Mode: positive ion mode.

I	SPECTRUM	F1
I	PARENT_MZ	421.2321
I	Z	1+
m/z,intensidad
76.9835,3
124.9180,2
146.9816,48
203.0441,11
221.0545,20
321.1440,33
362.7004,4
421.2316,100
C18H39NaO7P+; most likely C18H39O7P as [M+Na]+. No structure assigned. Class: Organic phosphoric acids and derivatives. Confidence 1.00. Elutes at 6.5 min.
Annotated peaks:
- m/z 421.2316 C18H39NaO7P+ (precursor)
- m/z 321.1440 C12H27NaO6P+
- m/z 221.0545 C6H15NaO5P+
- m/z 203.0441 C6H13NaO4P+
- m/z 146.9816 C2H5NaO4P+
Possible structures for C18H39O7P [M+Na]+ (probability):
- Tri(butoxyethyl)phosphate, CCCCOCCOP(=O)(OCCOCCCC)OCCOCCCC: 17%
- not listed: 83%

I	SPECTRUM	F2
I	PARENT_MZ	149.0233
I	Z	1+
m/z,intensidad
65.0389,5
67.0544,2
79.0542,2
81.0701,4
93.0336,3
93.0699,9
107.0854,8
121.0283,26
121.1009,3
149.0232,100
The ion is C8H5O3+. Confidence 1.00. Elutes at 6.7 min.
Annotated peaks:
- m/z 149.0232 C8H5O3+ (precursor)
- m/z 121.0283 C7H5O2+ loss of CO
- m/z 93.0336 C6H5O+ loss of C2O2
- m/z 65.0389 C5H5+ loss of C3O3

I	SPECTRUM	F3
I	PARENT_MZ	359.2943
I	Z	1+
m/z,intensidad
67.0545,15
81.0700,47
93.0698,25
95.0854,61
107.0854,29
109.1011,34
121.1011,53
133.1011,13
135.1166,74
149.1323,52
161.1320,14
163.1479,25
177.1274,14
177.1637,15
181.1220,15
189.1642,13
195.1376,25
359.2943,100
[M+H-H2O]+ of Lithocholic acid (C24H40O3); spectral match. CC(CCC(=O)O)C1CCC2C3CCC4CC(O)CCC4(C)C3CCC12C Isomers are not excluded. Elutes at 6.7 min.
Annotated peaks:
- m/z 359.2943 C24H39O2+ (precursor)
- m/z 195.1376 C12H19O2+
- m/z 189.1642 C14H21+
- m/z 181.1220 C11H17O2+
- m/z 177.1637 C13H21+
- m/z 177.1274 C12H17O+
- m/z 163.1479 C12H19+
- m/z 161.1320 C12H17+
- m/z 149.1323 C11H17+
- m/z 135.1166 C10H15+
- m/z 133.1011 C10H13+
- m/z 121.1011 C9H13+
- m/z 109.1011 C8H13+
- m/z 107.0854 C8H11+
- m/z 95.0854 C7H11+
- m/z 93.0698 C7H9+
- m/z 81.0700 C6H9+
- m/z 67.0545 C5H7+

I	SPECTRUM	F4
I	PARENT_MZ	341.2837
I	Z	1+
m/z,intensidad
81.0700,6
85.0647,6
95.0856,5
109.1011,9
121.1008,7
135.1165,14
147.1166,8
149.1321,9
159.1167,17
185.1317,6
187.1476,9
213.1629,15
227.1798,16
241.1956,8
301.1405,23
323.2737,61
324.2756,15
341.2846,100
The ion is C24H37O+. Confidence 1.00. Elutes at 6.7 min.
Annotated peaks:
- m/z 341.2846 C24H37O+ (precursor)
- m/z 323.2737 C24H35+ loss of H2O
- m/z 241.1956 C18H25+
- m/z 227.1798 C17H23+
- m/z 213.1629 C16H21+
- m/z 187.1476 C14H19+
- m/z 185.1317 C14H17+
- m/z 159.1167 C12H15+
- m/z 149.1321 C11H17+
- m/z 147.1166 C11H15+
- m/z 135.1165 C10H15+
- m/z 121.1008 C9H13+
- m/z 109.1011 C8H13+
- m/z 95.0856 C7H11+
- m/z 85.0647 C5H9O+
- m/z 81.0700 C6H9+

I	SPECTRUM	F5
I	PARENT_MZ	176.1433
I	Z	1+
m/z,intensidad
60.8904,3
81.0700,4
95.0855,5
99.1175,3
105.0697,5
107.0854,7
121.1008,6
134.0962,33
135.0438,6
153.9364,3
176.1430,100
The ion is C12H18N+. Confidence 0.99. Elutes at 6.8 min.
Annotated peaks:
- m/z 176.1430 C12H18N+ (precursor)
- m/z 134.0962 C9H12N+ loss of C3H6
- m/z 121.1008 C9H13+ loss of C3H5N
- m/z 107.0854 C8H11+ loss of C4H7N
- m/z 105.0697 C8H9+ loss of C4H9N
- m/z 99.1175 C7H15+ loss of C5H3N
- m/z 95.0855 C7H11+ loss of C5H7N
- m/z 81.0700 C6H9+ loss of C6H9N

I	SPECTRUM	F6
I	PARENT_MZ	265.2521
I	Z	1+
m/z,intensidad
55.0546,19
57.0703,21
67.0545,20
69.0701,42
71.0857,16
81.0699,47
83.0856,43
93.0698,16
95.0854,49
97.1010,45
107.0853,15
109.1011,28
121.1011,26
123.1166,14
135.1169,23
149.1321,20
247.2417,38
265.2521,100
FA 18:1, C18H34O2, [M+H-H2O]+ (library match). Double-bond position and branching are not determined. Elutes at 7.0 min.
Annotated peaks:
- m/z 265.2521 C18H33O+ (precursor)
- m/z 247.2417 C18H31+ loss of H2O
- m/z 149.1321 C11H17+
- m/z 135.1169 C10H15+
- m/z 123.1166 C9H15+
- m/z 121.1011 C9H13+
- m/z 109.1011 C8H13+
- m/z 107.0853 C8H11+
- m/z 97.1010 C7H13+
- m/z 95.0854 C7H11+
- m/z 93.0698 C7H9+
- m/z 83.0856 C6H11+
- m/z 81.0699 C6H9+
- m/z 71.0857 C5H11+
- m/z 69.0701 C5H9+
- m/z 67.0545 C5H7+
- m/z 57.0703 C4H9+
- m/z 55.0546 C4H7+

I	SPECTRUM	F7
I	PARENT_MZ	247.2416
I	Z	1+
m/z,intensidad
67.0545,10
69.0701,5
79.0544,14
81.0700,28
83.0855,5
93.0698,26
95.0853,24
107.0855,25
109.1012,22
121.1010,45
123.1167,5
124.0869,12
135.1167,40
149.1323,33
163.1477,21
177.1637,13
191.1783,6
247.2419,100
The ion is C18H31+. Confidence 1.00. Elutes at 7.0 min.
Annotated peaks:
- m/z 247.2419 C18H31+ (precursor)
- m/z 191.1783 C14H23+ loss of C4H8
- m/z 177.1637 C13H21+ loss of C5H10
- m/z 163.1477 C12H19+ loss of C6H12
- m/z 149.1323 C11H17+ loss of C7H14
- m/z 135.1167 C10H15+
- m/z 123.1167 C9H15+
- m/z 121.1010 C9H13+
- m/z 109.1012 C8H13+
- m/z 107.0855 C8H11+
- m/z 95.0853 C7H11+
- m/z 93.0698 C7H9+
- m/z 83.0855 C6H11+
- m/z 81.0700 C6H9+
- m/z 79.0544 C6H7+
- m/z 69.0701 C5H9+
- m/z 67.0545 C5H7+

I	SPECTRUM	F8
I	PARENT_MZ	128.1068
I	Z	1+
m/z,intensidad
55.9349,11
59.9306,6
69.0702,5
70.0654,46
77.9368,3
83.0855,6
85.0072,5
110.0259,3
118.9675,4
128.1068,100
The ion is C7H14NO+. Confidence 0.96. Elutes at 7.0 min.
Annotated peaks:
- m/z 128.1068 C7H14NO+ (precursor)
- m/z 83.0855 C6H11+ loss of CH3NO
- m/z 70.0654 C4H8N+ loss of C3H6O
- m/z 69.0702 C5H9+ loss of C2H5NO

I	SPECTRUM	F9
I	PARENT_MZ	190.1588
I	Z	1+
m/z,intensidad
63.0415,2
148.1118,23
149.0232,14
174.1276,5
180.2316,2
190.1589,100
The ion is C13H20N+. Confidence 1.00. Elutes at 7.5 min.
Annotated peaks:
- m/z 190.1589 C13H20N+ (precursor)
- m/z 174.1276 C12H16N+ loss of CH4
- m/z 148.1118 C10H14N+ loss of C3H6
Possible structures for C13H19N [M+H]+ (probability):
- 3,3-dimethyl-6-propan-2-yl-1,2-dihydroindole, CC(C)c1ccc2c(c1)NCC2(C)C: 4%
- 2-methyl-8-propan-2-yl-1,2,3,4-tetrahydroquinoline, CC1CCc2cccc(C(C)C)c2N1: 4%
- 3,3-dimethyl-7-propan-2-yl-1,2-dihydroindole, CC(C)c1cccc2c1NCC2(C)C: 4%
- not listed: 88%

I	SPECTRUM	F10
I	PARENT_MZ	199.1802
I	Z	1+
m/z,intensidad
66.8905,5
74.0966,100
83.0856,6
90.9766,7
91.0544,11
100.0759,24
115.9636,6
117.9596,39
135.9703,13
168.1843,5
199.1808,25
C11H23N2O+; most likely C11H22N2O as [M+H]+. No structure assigned. Confidence 0.94. Elutes at 7.6 min.
Annotated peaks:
- m/z 199.1808 C11H23N2O+ (precursor)
- m/z 100.0759 C5H10NO+ loss of C6H13N
- m/z 91.0544 C7H7+
- m/z 83.0856 C6H11+
- m/z 74.0966 C4H12N+
Possible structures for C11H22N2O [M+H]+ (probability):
- 3-cyclohexyl-1,1-diethylurea, CCN(CC)C(=O)NC1CCCCC1: 38%
- not listed: 62%

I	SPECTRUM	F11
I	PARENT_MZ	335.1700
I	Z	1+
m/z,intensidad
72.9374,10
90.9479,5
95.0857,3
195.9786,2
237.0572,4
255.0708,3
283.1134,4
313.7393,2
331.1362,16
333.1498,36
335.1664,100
Unknown. Elutes at 7.8 min.

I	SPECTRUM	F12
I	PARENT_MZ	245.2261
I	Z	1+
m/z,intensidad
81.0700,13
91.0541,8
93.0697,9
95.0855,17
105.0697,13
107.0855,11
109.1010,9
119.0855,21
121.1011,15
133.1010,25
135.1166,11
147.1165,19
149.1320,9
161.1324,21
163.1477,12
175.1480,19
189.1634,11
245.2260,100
The ion is C18H29+. Confidence 1.00. Elutes at 7.9 min.
Annotated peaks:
- m/z 245.2260 C18H29+ (precursor)
- m/z 189.1634 C14H21+ loss of C4H8
- m/z 175.1480 C13H19+ loss of C5H10
- m/z 163.1477 C12H19+ loss of C6H10
- m/z 161.1324 C12H17+ loss of C6H12
- m/z 149.1320 C11H17+ loss of C7H12
- m/z 147.1165 C11H15+ loss of C7H14
- m/z 135.1166 C10H15+
- m/z 133.1010 C10H13+
- m/z 121.1011 C9H13+
- m/z 119.0855 C9H11+
- m/z 109.1010 C8H13+
- m/z 107.0855 C8H11+
- m/z 105.0697 C8H9+
- m/z 95.0855 C7H11+
- m/z 93.0697 C7H9+
- m/z 91.0541 C7H7+
- m/z 81.0700 C6H9+

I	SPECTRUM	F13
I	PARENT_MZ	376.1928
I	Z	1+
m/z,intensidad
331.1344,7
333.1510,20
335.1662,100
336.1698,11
Unassigned. Elutes at 7.9 min.

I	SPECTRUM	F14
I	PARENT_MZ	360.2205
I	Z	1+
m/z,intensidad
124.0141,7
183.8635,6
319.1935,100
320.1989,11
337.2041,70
Unassigned. Elutes at 7.9 min.

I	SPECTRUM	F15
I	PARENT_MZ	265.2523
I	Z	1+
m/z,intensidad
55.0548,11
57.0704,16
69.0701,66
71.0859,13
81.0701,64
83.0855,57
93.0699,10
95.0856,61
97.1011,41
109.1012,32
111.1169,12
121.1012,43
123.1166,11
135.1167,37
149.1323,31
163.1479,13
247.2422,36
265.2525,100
C18H34O2, seen as [M+H-H2O]+: FA 18:1. Elutes at 8.3 min.
Annotated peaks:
- m/z 265.2525 C18H33O+ (precursor)
- m/z 247.2422 C18H31+ loss of H2O
- m/z 163.1479 C12H19+
- m/z 149.1323 C11H17+
- m/z 135.1167 C10H15+
- m/z 123.1166 C9H15+
- m/z 121.1012 C9H13+
- m/z 111.1169 C8H15+
- m/z 109.1012 C8H13+
- m/z 97.1011 C7H13+
- m/z 95.0856 C7H11+
- m/z 93.0699 C7H9+
- m/z 83.0855 C6H11+
- m/z 81.0701 C6H9+
- m/z 71.0859 C5H11+
- m/z 69.0701 C5H9+
- m/z 57.0704 C4H9+
- m/z 55.0548 C4H7+

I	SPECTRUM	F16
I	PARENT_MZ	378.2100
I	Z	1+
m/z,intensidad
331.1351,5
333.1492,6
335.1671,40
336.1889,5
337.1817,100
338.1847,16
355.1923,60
No confident match or formula. Elutes at 8.3 min.

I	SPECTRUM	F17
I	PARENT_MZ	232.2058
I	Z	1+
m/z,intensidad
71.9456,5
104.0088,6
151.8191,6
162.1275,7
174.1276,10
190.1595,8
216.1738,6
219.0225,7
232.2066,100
The ion is C16H26N+. Confidence 0.96. Elutes at 8.6 min.
Annotated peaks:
- m/z 232.2066 C16H26N+ (precursor)
- m/z 216.1738 C15H22N+ loss of CH4
- m/z 190.1595 C13H20N+ loss of C3H6
- m/z 174.1276 C12H16N+ loss of C4H10
- m/z 162.1275 C11H16N+ loss of C5H10
Possible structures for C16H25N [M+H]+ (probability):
- 2-tert-butyl-4-propan-2-yl-5,6,7,8-tetrahydroquinoline, CC(C)c1cc(C(C)(C)C)nc2c1CCCC2: 11%
- 2-ethylidene-3,3,5-trimethyl-1-propyl-4,5-dihydroindole, CC=C1N(CCC)C2=C(CC(C)C=C2)C1(C)C: 7%
- 2-cyclopentyl-4,6-di(propan-2-yl)pyridine, CC(C)c1cc(C(C)C)nc(C2CCCC2)c1: 4%
- not listed: 78%

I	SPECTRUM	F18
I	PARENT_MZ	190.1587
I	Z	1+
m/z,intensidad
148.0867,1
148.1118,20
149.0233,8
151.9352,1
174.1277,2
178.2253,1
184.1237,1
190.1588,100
The ion is C13H20N+. Confidence 1.00. Elutes at 8.7 min.
Annotated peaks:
- m/z 190.1588 C13H20N+ (precursor)
- m/z 174.1277 C12H16N+ loss of CH4
- m/z 148.1118 C10H14N+ loss of C3H6

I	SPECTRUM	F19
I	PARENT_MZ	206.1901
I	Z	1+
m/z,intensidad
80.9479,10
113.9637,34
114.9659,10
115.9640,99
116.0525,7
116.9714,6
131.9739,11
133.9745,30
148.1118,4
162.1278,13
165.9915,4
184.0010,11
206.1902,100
No annotation. Elutes at 8.7 min.

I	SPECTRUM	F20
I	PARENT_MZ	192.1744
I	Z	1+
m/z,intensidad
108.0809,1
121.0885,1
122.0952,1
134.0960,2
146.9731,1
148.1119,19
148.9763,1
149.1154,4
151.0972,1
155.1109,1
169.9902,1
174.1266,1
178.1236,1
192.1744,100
The ion is C13H22N+. Confidence 1.00. Elutes at 8.8 min.
Annotated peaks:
- m/z 192.1744 C13H22N+ (precursor)
- m/z 148.1119 C10H14N+ loss of C3H8
- m/z 134.0960 C9H12N+ loss of C4H10
- m/z 108.0809 C7H10N+ loss of C6H12

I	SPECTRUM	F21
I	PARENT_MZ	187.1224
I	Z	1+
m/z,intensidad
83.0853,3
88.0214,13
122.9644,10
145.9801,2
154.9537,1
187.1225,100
No confident match or formula. Elutes at 9.1 min.

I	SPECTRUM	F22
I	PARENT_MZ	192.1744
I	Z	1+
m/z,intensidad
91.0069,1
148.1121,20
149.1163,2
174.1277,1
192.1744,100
The ion is C13H22N+. Confidence 1.00. Elutes at 9.2 min.
Annotated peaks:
- m/z 192.1744 C13H22N+ (precursor)
- m/z 148.1121 C10H14N+ loss of C3H8

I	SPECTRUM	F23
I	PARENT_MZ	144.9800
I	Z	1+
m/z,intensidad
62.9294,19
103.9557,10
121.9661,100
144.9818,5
Unknown. Elutes at 10.0 min.

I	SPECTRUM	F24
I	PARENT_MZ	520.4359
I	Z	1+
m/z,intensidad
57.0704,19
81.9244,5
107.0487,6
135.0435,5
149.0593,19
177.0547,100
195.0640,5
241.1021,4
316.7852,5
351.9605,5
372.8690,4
C32H58NO4+; most likely C32H54O4 as [M+NH4]+. No structure assigned. Confidence 0.96. Elutes at 10.0 min.
Annotated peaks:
- m/z 177.0547 C10H9O3+
- m/z 149.0593 C9H9O2+
- m/z 135.0435 C8H7O2+
- m/z 107.0487 C7H7O+
- m/z 57.0704 C4H9+

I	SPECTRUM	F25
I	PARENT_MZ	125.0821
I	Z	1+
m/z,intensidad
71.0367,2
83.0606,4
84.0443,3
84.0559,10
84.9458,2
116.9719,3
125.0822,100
The ion is C5H9N4+. Confidence 1.00. Elutes at 11.0 min.
Annotated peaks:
- m/z 125.0822 C5H9N4+ (precursor)
- m/z 84.0559 C3H6N3+ loss of C2H3N
- m/z 83.0606 C4H7N2+ loss of CH2N2

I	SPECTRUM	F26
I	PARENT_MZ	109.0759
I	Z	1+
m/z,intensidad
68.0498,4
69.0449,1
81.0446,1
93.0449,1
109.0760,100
The ion is C6H9N2+. Confidence 1.00. Elutes at 11.7 min.
Annotated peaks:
- m/z 109.0760 C6H9N2+ (precursor)
- m/z 93.0449 C5H5N2+ loss of CH4
- m/z 81.0446 C4H5N2+ loss of C2H4
- m/z 69.0449 C3H5N2+ loss of C3H4
- m/z 68.0498 C4H6N+ loss of C2H3N

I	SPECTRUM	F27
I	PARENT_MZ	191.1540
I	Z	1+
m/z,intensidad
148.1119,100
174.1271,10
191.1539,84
C12H19N2+; most likely C12H18N2 as [M+H]+. No structure assigned. Confidence 0.90. Elutes at 11.7 min.
Annotated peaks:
- m/z 191.1539 C12H19N2+ (precursor)
- m/z 174.1271 C12H16N+ loss of NH3
- m/z 148.1119 C10H14N+ loss of C2H5N

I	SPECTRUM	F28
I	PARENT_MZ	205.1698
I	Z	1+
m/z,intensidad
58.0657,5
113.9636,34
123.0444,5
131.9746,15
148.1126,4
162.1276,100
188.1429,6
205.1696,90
C13H21N2+; most likely C13H20N2 as [M+H]+. No structure assigned. Confidence 0.97. Elutes at 11.7 min.
Annotated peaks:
- m/z 205.1696 C13H21N2+ (precursor)
- m/z 188.1429 C13H18N+ loss of NH3
- m/z 162.1276 C11H16N+ loss of C2H5N
- m/z 148.1126 C10H14N+ loss of C3H7N
- m/z 58.0657 C3H8N+
Possible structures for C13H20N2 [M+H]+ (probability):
- 1-(3,5-dimethylphenyl)-1,4-diazepane, Cc1cc(C)cc(N2CCCNCC2)c1: 9%
- 1-(2,6-dimethylphenyl)-1,4-diazepane, Cc1cccc(C)c1N1CCCNCC1: 5%
- 1-(3,4-dimethylphenyl)-1,4-diazepane, Cc1ccc(N2CCCNCC2)cc1C: 5%
- not listed: 81%

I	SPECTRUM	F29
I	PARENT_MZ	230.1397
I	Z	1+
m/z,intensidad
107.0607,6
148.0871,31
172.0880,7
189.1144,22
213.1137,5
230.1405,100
The ion is C12H16N5+. Class: Diazines. Confidence 1.00. Elutes at 11.8 min.
Annotated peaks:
- m/z 230.1405 C12H16N5+ (precursor)
- m/z 213.1137 C12H13N4+ loss of NH3
- m/z 148.0871 C8H10N3+ loss of C4H6N2
- m/z 107.0607 C6H7N2+

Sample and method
Organism or sample type: Rattus
Acquired on: Q Exactive
Preparation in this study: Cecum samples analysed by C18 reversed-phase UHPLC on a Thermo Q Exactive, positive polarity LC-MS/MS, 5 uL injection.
Material: cecum
Method: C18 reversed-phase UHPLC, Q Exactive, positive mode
Title: SEED - Rat Cecum
